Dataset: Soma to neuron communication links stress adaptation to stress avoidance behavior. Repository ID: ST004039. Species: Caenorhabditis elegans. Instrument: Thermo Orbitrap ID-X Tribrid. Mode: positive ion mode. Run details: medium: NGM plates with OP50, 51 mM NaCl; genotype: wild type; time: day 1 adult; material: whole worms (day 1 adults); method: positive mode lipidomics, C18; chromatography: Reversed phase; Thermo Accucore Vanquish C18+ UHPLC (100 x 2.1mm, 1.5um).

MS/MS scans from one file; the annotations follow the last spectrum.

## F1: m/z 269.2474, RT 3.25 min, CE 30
s > 25 % | 109.1011 [C8H13+ (C9H20O2 lost)], 123.1173 [C9H15+ (C8H18O2 lost)], 123.0801 [C8H11O+ (C9H22O lost)], 163.8472, 122.9133
## F2: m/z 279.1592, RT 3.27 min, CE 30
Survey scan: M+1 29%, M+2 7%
s > 25 % | 149.0231 [C8H5O3+ (C8H18O lost)]
## F3: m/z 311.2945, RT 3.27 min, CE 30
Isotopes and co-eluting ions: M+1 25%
s > 25 % | 109.1010 [C8H13+], 69.0701 [C5H9+], 97.1017 [C7H13+], 123.1174 [C9H15+ (C11H24O2 lost)], 137.0963 [C9H13O+ (C11H26O lost)], 145.9426, 151.1489, 205.1942
## F4: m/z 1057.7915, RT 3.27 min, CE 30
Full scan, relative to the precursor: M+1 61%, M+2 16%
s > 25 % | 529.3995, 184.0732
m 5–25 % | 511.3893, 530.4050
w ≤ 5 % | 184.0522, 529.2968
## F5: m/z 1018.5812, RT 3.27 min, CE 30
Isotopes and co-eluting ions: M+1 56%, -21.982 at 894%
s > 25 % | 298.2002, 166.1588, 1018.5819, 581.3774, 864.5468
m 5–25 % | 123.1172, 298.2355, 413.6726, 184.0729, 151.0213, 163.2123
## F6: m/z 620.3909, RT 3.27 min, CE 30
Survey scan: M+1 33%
s > 25 % | 184.0732 [C5H15NO4P+]
m 5–25 % | 104.1067 [C5H14NO+]
w ≤ 5 % | 184.0521, 86.0962
## F7: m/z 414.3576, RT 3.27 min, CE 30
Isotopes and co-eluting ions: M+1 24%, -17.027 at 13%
s > 25 % | 414.3581 [precursor], 85.0282 [C4H5O2+]
m 5–25 % | 60.0807 [C3H10N+], 355.2851, 119.0856 [C9H11+]
w ≤ 5 % | 144.1018 [C7H14NO2+], 109.1013 [C8H13+], 405.7065
## F8: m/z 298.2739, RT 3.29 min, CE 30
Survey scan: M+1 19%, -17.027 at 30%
s > 25 % | 62.0600 [C2H8NO+], 298.2751 [precursor]
m 5–25 % | 280.2660, 145.0631, 212.2556
## F9: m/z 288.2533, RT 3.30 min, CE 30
s > 25 % | 106.0859 [C4H12NO2+ (C12H22O lost)], 88.0757 [C4H10NO+]
m 5–25 % | 227.2015, 60.0445 [C2H6NO+], 270.2776, 153.8212, 123.9633
## F10: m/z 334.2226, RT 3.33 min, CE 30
s > 25 % | 97.0647 [C6H9O+], 113.0599 [C6H9O2+], 101.0599 [C5H9O2+], 99.0442 [C5H7O2+], 115.0755 [C6H11O2+], 131.0705 [C6H11O3+], 111.0801 [C7H11O+], 57.0333 [C3H5O+]
## F11: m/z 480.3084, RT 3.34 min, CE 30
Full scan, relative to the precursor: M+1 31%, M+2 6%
s > 25 % | 339.2891 [C21H39O3+ (C2H8NO4P lost)]
m 5–25 % | 62.0599 [C2H8NO+], 340.2931, 308.2949 [C20H38NO+ (C3H9O6P lost)]
w ≤ 5 % | 95.0854 [C7H11+], 155.0101, 81.0698, 109.1009
## F12: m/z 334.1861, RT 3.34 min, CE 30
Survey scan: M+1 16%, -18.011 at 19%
s > 25 % | 97.0647 [C6H9O+], 113.0597 [C6H9O2+], 131.0703 [C6H11O3+], 111.0803 [C7H11O+], 101.0595 [C5H9O2+], 99.0443 [C5H7O2+], 57.0700 [C4H9+], 115.0750 [C6H11O2+], 263.7904, 288.3385, 290.8046
m 5–25 % | 175.7945
## F13: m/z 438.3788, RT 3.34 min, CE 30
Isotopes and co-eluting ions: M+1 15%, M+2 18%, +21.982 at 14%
s > 25 % | 89.0596, 133.0863, 239.1493 [C10H23O6+ (C13H29N lost)], 57.0698 [C4H9+], 71.0853 [C5H11+]
m 5–25 % | 85.1011 [C6H13+], 115.0748 [C6H11O2+], 379.2794, 421.3561, 217.9385
## F14: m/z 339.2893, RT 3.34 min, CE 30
s > 25 % | 339.2886 [precursor], 109.1009 [C8H13+], 149.1324 [C11H17+ (C10H22O3 lost)], 123.1167 [C9H15+], 87.0893
## F15: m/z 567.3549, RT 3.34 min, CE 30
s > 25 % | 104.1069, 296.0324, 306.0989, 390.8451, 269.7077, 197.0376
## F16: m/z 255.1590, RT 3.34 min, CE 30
s > 25 % | 111.0444 [C6H7O2+ (C8H16O2 lost)], 137.0965 [C9H13O+ (C5H10O3 lost)], 109.1015 [C8H13+ (C6H10O4 lost)], 125.0956 [C8H13O+ (C6H10O3 lost)]
## F17: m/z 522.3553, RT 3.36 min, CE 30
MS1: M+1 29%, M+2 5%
s > 25 % | 184.0732 [C5H15NO4P+], 104.1068 [C5H14NO+]
m 5–25 % | 522.3551 [precursor], 504.3441 [C26H51NO6P+ (H2O lost)], 86.0962 [C5H12N+]
## F18: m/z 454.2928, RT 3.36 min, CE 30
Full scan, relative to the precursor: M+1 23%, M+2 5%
s > 25 % | 313.2735 [C19H37O3+ (C2H8NO4P lost)]
m 5–25 % | 62.0601 [C2H8NO+], 282.2803, 88.1118 [C5H14N+], 123.1165 [C9H15+], 109.1019 [C8H13+]
w ≤ 5 % | 99.0945, 53.9206, 369.7609, 216.0634
## F19: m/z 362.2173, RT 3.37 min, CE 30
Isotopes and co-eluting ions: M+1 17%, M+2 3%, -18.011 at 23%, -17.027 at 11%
s > 25 % | 99.0439 [C5H7O2+], 97.0643 [C6H9O+], 113.0592 [C6H9O2+], 101.0593 [C5H9O2+], 276.1540, 71.0784, 180.0506 [C5H10NO6+ (C12H22O lost)]
## F20: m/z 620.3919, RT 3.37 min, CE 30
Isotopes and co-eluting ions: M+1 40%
s > 25 % | 184.0731 [C5H15NO4P+]
w ≤ 5 % | 620.3887 [precursor]
## F21: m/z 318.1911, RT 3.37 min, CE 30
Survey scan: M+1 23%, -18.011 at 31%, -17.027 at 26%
s > 25 % | 97.0645 [C6H9O+], 99.0438 [C5H7O2+], 115.0752 [C6H11O2+], 157.0865 [C8H13O3+ (C7H15NO3 lost)], 101.0594 [C5H9O2+], 113.0592 [C6H9O2+], 120.9145
## F22: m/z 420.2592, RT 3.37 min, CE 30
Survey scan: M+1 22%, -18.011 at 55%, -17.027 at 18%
s > 25 % | 88.1122 [C5H14N+], 113.0588 [C6H9O2+], 97.0649 [C6H9O+], 65.0299, 119.1137
## F23: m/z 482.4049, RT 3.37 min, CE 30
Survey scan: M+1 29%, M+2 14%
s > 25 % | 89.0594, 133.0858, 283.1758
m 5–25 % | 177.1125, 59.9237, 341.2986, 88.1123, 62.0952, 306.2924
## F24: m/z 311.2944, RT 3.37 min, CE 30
s > 25 % | 151.1481 [C11H19+ (C9H20O2 lost)], 123.1162 [C9H15+ (C11H24O2 lost)], 109.1010 [C8H13+], 123.0804 [C8H11O+ (C12H28O lost)], 111.1166 [C8H15+], 81.0696 [C6H9+], 97.1012 [C7H13+], 245.9333, 58.0663
## F25: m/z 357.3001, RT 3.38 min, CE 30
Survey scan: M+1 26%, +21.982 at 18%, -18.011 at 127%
s > 25 % | 265.2527 [C18H33O+ (C3H8O3 lost)], 135.1165 [C10H15+], 95.0854 [C7H11+], 121.1011 [C9H13+], 339.2893 [C21H39O3+ (H2O lost)], 247.2417 [C18H31+ (C3H10O4 lost)], 109.1010 [C8H13+], 97.1009 [C7H13+], 123.1167 [C9H15+], 107.0854 [C8H11+], 149.1323 [C11H17+], 83.0850 [C6H11+], 81.0699 [C6H9+], 57.0698, 165.1627 [C12H21+ (C9H20O4 lost)]

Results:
F1 (269.2474): The ion is C17H33O2+.
Possible structures for C17H32O2 [M+H]+ (probability): 2,4-Heptadecanedione, CCCCCCCCCCCCCC(=O)CC(C)=O, p=0.09; 4-[3-(4-hydroxycyclohexyl)pentan-3-yl]cyclohexan-1-ol, CCC(CC)(C1CCC(O)CC1)C1CCC(O)CC1, p=0.04; CC1(O)CCC(C(C)(C)C2CCC(C)(O)CC2)CC1, p=0.03; other, p=0.84
F2 (279.1592): The ion is C16H23O4+.
Possible structures for C16H22O4 [M+H]+ (probability): Dibutyl phthalate, CCCCOC(=O)c1ccccc1C(=O)OCCCC, p=0.26; Diisobutyl phthalate, CC(C)COC(=O)c1ccccc1C(=O)OCC(C)C, p=0.12; Octyl hydrogen phthalate, CCCCCCCCOC(=O)c1ccccc1C(=O)O, p=0.09; 2-(2-methylheptoxycarbonyl)benzoic acid, CCCCCC(C)COC(=O)c1ccccc1C(=O)O, p=0.04; other, p=0.49
F3 (311.2945): The ion is C20H39O2+.
F4 (1057.7915): Unknown.
F5 (1018.5812): Unassigned.
F6 (620.3909): The ion is C31H59NO9P+.
F7 (414.3576): Fragments are those of a acylcarnitine. Mass fits CAR 17:0, C24H47NO4, as [M+H]+.
F8 (298.2739): The ion is C18H36NO2+.
F9 (288.2533): [M+H]+ of C16H33NO3: Lauryl diethanolamide, CCCCCCCCCCCC(=O)N(CCO)CCO, or an isomer much like it.
Possible structures for C16H33NO3 [M+H]+ (probability): Lauryl diethanolamide, CCCCCCCCCCCC(=O)N(CCO)CCO, p=0.15; other, p=0.85
F10 (334.2226): The ion is C16H32NO6+.
F11 (480.3084): LPE 18:1, C23H46NO7P, [M+H]+; lysophosphatidylethanolamine by its class-specific fragments.
F12 (334.1861): The ion is C15H28NO7+.
F13 (438.3788): C23H52NO6+; most likely C23H48O6 as [M+NH4]+. No structure assigned.
Possible structures for C23H48O6 [M+NH4]+ (probability): 2-[2-[2-[2-(2-tridecoxyethoxy)ethoxy]ethoxy]ethoxy]ethanol, CCCCCCCCCCCCCOCCOCCOCCOCCOCCO, p=0.30; other, p=0.70
F14 (339.2893): The ion is C21H39O3+. Possibly formed in the source.
F15 (567.3549): No confident match or formula.
F16 (255.1590): The ion is C14H23O4+.
F17 (522.3553): Level 3: LPC 18:1 | C26H52NO7P | [M+H]+.
F18 (454.2928): Lipid: LPE 16:0 (C21H44NO7P, [M+H]+).
F19 (362.2173): The ion is C17H32NO7+.
F20 (620.3919): The ion is C31H59NO9P+.
F21 (318.1911): C15H28NO6+; most likely C15H24O6 as [M+NH4]+. No structure assigned.
F22 (420.2592): The ion is C20H38NO8+.
F23 (482.4049): C25H56NO7+; most likely C25H52O7 as [M+NH4]+. No structure assigned.
Possible structures for C25H52O7 [M+NH4]+ (probability): CCCCCCCCCCCCCOCCOCCOCCOCCOCCOCCO, p=0.28; CCCCCCCCCCCC(C)OCCOCCOCCOCCOCCOCCO (in silico), p=0.06; other, p=0.66
F24 (311.2944): The ion is C20H39O2+.
F25 (357.3001): C21H40O4, seen as [M+H]+: MG 18:1.
